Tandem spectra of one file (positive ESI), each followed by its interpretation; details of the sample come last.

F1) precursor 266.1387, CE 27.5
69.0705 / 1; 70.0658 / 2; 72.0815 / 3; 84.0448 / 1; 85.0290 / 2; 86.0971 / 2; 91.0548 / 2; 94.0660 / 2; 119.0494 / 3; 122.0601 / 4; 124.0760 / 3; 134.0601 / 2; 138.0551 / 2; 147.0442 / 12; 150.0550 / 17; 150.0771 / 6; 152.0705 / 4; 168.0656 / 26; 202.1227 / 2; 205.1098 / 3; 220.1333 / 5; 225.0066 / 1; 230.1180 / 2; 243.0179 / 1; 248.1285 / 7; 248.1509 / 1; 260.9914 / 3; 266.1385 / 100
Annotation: Ion formula C14H20NO4+; adduct and structure open. Confidence 0.99.

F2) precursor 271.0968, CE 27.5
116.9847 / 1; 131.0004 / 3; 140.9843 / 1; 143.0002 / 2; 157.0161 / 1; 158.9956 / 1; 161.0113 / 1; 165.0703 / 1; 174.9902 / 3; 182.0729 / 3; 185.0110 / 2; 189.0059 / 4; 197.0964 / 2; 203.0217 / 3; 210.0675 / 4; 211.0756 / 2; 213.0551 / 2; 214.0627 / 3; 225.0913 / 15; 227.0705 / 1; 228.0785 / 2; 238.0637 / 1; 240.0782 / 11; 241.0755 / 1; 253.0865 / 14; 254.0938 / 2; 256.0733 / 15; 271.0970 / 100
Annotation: Ion C16H15O4+, likely [M+H]+ of C16H14O4; structure open. Confidence 0.97.

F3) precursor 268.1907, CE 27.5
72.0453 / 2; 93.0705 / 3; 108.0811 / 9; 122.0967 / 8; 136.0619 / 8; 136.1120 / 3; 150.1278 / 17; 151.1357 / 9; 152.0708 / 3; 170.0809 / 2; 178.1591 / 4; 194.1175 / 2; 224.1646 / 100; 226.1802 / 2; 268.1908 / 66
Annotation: Ion formula C15H26NO3+; adduct and structure open. Confidence 0.96.

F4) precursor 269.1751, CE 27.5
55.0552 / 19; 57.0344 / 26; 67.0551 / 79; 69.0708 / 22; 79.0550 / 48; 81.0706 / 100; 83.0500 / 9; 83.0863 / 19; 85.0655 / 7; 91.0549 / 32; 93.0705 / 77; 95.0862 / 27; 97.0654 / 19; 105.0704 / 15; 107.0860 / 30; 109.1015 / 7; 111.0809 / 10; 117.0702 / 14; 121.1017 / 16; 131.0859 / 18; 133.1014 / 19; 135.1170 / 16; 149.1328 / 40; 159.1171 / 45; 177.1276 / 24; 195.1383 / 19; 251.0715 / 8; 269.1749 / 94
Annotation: Ion formula C15H25O4+; adduct and structure open. Confidence 1.00.

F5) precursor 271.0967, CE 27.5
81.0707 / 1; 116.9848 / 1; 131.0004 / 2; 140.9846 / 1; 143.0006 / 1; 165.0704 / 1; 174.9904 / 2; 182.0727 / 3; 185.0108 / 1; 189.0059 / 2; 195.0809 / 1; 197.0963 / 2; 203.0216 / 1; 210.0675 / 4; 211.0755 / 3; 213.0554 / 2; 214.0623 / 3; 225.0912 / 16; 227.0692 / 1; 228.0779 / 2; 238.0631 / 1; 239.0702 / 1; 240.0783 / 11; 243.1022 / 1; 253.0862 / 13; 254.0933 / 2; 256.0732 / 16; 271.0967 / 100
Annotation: Ion C16H15O4+, likely [M+H]+ of C16H14O4; structure open. Confidence 0.97.

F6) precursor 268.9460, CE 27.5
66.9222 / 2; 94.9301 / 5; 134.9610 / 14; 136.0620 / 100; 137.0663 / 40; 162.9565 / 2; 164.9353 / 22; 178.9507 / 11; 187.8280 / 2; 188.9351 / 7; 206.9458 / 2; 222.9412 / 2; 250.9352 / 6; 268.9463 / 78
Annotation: Not annotated.

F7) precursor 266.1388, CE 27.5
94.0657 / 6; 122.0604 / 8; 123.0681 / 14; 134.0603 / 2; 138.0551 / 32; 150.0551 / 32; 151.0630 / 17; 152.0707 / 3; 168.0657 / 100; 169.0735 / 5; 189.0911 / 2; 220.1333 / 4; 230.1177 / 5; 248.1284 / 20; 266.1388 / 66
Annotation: Ion formula C14H20NO4+; adduct and structure open. Class: Pyridines and derivatives. Confidence 1.00.

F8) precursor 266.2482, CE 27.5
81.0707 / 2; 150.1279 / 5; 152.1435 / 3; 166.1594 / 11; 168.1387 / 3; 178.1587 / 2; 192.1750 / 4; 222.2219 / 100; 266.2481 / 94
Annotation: Ion formula C17H32NO+; adduct and structure open. Confidence 0.99.

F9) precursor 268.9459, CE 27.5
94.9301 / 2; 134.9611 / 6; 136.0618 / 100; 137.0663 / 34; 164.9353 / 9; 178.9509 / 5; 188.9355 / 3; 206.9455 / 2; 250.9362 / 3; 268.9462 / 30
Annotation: Unknown.

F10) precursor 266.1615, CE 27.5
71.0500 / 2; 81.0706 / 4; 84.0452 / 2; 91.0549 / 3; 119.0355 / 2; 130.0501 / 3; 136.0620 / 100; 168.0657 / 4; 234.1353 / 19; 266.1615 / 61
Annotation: Ion C12H20N5O2+, likely [M+H]+ of C12H19N5O2; structure open. Confidence 0.98.

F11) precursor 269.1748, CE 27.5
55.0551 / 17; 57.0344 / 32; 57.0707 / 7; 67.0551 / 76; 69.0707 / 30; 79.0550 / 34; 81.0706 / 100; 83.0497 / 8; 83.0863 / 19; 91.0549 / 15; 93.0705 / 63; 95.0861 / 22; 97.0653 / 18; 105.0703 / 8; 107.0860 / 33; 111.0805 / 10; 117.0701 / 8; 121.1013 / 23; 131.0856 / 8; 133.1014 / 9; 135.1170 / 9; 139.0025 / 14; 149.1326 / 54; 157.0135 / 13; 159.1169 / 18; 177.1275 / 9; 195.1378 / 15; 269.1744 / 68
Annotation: Ion formula C15H25O4+; adduct and structure open. Confidence 1.00.

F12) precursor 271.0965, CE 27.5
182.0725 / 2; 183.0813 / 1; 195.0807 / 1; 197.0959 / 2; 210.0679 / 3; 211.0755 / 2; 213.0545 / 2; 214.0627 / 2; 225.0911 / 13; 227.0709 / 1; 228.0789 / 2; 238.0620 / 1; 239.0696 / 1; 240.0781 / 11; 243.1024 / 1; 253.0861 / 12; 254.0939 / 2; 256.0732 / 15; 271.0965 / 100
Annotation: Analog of Isorhapontigenin (COc1cc(C=Cc2cc(O)cc(O)c2)ccc1O); mass difference +12.0000, +C. 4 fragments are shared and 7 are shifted. Formula C16H14O4, [M+H]+. The link is tentative.

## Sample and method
Species named by the depositors: Pleuropterus multiflorus
Instrument: Q Exactive
Data set: Reference metabolome of Pleuropterus multiflorus, several tissues, redundant spectra removed
